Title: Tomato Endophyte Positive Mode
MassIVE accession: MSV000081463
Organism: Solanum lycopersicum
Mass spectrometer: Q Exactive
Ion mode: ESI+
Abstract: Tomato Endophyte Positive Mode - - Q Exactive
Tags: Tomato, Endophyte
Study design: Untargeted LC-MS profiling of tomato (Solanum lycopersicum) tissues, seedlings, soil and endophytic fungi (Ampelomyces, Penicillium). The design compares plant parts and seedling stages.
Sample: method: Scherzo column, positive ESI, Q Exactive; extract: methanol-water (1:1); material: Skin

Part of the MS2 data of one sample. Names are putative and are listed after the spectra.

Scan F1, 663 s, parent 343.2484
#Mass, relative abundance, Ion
71.0859, 52, C5H11+
81.0702, 23, C6H9+
83.0496, 12, C5H7O+
91.0545, 10, C7H7+
93.0701, 16, C7H9+
95.0855, 26, C7H11+
99.0806, 53, C6H11O+
109.1013, 19, C8H13+
119.0856, 13, C9H11+
133.1014, 10, C10H13+
137.0963, 12, C9H13O+
149.1327, 10, C11H17+
151.1119, 55, C10H15O+
155.1070, 17, C9H15O2+
159.1174, 10, C12H15+
165.1282, 19, C11H17O+
171.1383, 28, C10H19O2+
173.1172, 15, C9H17O3+
177.1281, 20, C12H17O+
195.1386, 24, C12H19O2+
275.2003, 22, C18H27O2+
293.2112, 100, C18H29O3+
Scan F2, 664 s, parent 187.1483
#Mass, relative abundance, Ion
79.0545, 10, C6H7+
81.0702, 10, C6H9+
91.0544, 24, C7H7+
93.0701, 11, C7H9+
95.0857, 9, C7H11+
103.0544, 7, C8H7+
105.0701, 20, C8H9+
107.0857, 8, C8H11+
109.1014, 6, C8H13+
115.0544, 5, C9H7+
116.0622, 3, 
117.0701, 36, C9H9+
119.0858, 14, C9H11+
121.1014, 3, C9H13+
129.0700, 4, C10H9+
130.0779, 5, 
131.0858, 52, C10H11+
133.1014, 6, C10H13+
143.0858, 4, C11H11+
145.1014, 58, C11H13+
159.1172, 19, C12H15+
187.1485, 100, C14H19+ precursor
Scan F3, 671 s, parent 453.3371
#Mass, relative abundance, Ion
81.0702, 38, C6H9+
93.0701, 34, C7H9+
95.0857, 59, C7H11+
105.0701, 48, C8H9+
107.0857, 67, C8H11+
109.1015, 38, C8H13+
119.0857, 74, C9H11+
121.1015, 51, C9H13+
133.1014, 58, C10H13+
145.1015, 52, C11H13+
147.1171, 35, C11H15+
159.1172, 58, C12H15+
161.1329, 33, C12H17+
175.1484, 34, C13H19+
187.1484, 56, C14H19+
189.1641, 86, C14H21+
201.1641, 100, C15H21+
213.1642, 38, C16H21+
215.1801, 39, C16H23+
219.1748, 58, C15H23O+
407.3317, 65, C29H43O+
453.3346, 34, C30H45O3+ precursor
Scan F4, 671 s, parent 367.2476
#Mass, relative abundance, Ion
71.0859, 28, C5H11+
79.0546, 18, C6H7+
81.0701, 16, C6H9+
83.0858, 9, C6H11+
91.0544, 7, C7H7+
93.0701, 11, C7H9+
95.0492, 6, C6H7O+
95.0857, 12, C7H11+
97.1014, 17, C7H13+
99.0806, 20, C6H11O+
105.0702, 7, C8H9+
107.0857, 15, C8H11+
109.1014, 10, C8H13+
117.0699, 5, C9H9+
125.0964, 19, C8H13O+
131.0861, 4, C10H11+
133.1018, 5, C10H13+
135.0811, 4, C9H11O+
189.1127, 10, C9H17O4+
275.2006, 14, C18H27O2+
293.2111, 72, C18H29O3+
367.2467, 100, C21H35O5+ precursor
Scan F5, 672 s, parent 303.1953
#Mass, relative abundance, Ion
79.0546, 33, C6H7+
81.0702, 29, C6H9+
83.0494, 29, C5H7O+
91.0544, 75, C7H7+
93.0700, 100, C7H9+
95.0493, 39, C6H7O+
95.0856, 30, C7H11+
105.0701, 81, C8H9+
117.0701, 31, C9H9+
119.0857, 74, C9H11+
121.0649, 96, C8H9O+
123.0807, 32, C8H11O+
131.0858, 53, C10H11+
133.0648, 34, C9H9O+
135.0803, 30, C9H11O+
147.0808, 36, C10H11O+
149.0967, 31, C10H13O+
159.0807, 36, C11H11O+
161.0963, 28, C11H13O+
173.0961, 31, C12H13O+
271.1695, 25, C18H23O2+
303.1957, 95, C19H27O3+ precursor
Scan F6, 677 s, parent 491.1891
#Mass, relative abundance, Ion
185.0420, 1, C6H10NaO5+
203.0533, 1, C6H12NaO6+
227.0534, 3, C8H12NaO6+
243.0485, 3, C8H12NaO7+
243.1365, 3, C14H20NaO2+
245.0635, 10, C8H14NaO7+
271.0424, 4, C9H12NaO8+
287.0374, 7, C9H12NaO9+
289.0531, 21, C9H14NaO9+
405.1890, 5, C20H30NaO7+
429.1876, 2, C22H30NaO7+
447.2000, 32, C22H32NaO8+
473.1785, 1, 
491.1896, 100, C23H32NaO10+ precursor
Scan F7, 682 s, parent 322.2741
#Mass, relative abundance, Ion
79.0546, 59, C6H7+
81.0702, 100, C6H9+
91.0545, 47, C7H7+
93.0701, 81, C7H9+
95.0858, 93, C7H11+
105.0701, 68, C8H9+
107.0857, 58, C8H11+
109.0651, 31, C7H9O+
109.1013, 50, C8H13+
119.0858, 54, C9H11+
120.0891, 32, 
121.0650, 40, C8H9O+
121.1014, 44, C9H13+
122.0686, 29, 
131.0856, 35, C10H11+
133.1015, 33, C10H13+
135.1171, 29, C10H15+
151.1122, 33, C10H15O+
243.2112, 39, C18H27+
261.2222, 40, C18H29O+
290.2199, 63, 
322.2762, 63, C20H36NO2+ precursor
Scan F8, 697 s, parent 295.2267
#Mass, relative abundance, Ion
71.0860, 14, C5H11+
79.0546, 38, C6H7+
81.0702, 55, C6H9+
83.0858, 23, C6H11+
91.0544, 33, C7H7+
93.0701, 49, C7H9+
95.0492, 16, C6H7O+
95.0857, 40, C7H11+
97.1014, 31, C7H13+
105.0701, 19, C8H9+
107.0857, 40, C8H11+
109.1014, 42, C8H13+
119.0858, 21, C9H11+
121.1015, 24, C9H13+
125.0963, 21, C8H13O+
133.1013, 19, C10H13+
135.1170, 24, C10H15+
137.0962, 16, C9H13O+
147.1169, 16, C11H15+
149.1328, 14, C11H17+
151.1121, 24, C10H15O+
277.2164, 100, C18H29O2+

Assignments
F1 (343.2484): C19H35O5+; most likely C19H34O5 as [M+H]+. No structure assigned. Class: Fatty Acyls.
F2 (187.1483): Composition C14H19+; not identified further.
F3 (453.3371): Composition C30H45O3+; not identified further. Class: Prenol lipids.
F4 (367.2476): Composition C21H35O5+; not identified further.
F5 (303.1953): Composition C19H27O3+; not identified further.
F6 (491.1891): C23H32NaO10+; most likely C23H32O10 as [M+Na]+. No structure assigned.
F7 (322.2741): Composition C20H36NO2+; not identified further.
F8 (295.2267): Tentative: FA 18:3;O (C18H30O3, [M+H]+). The places of the oxygens and of any double bond are not determined. Compound class: fatty acid.
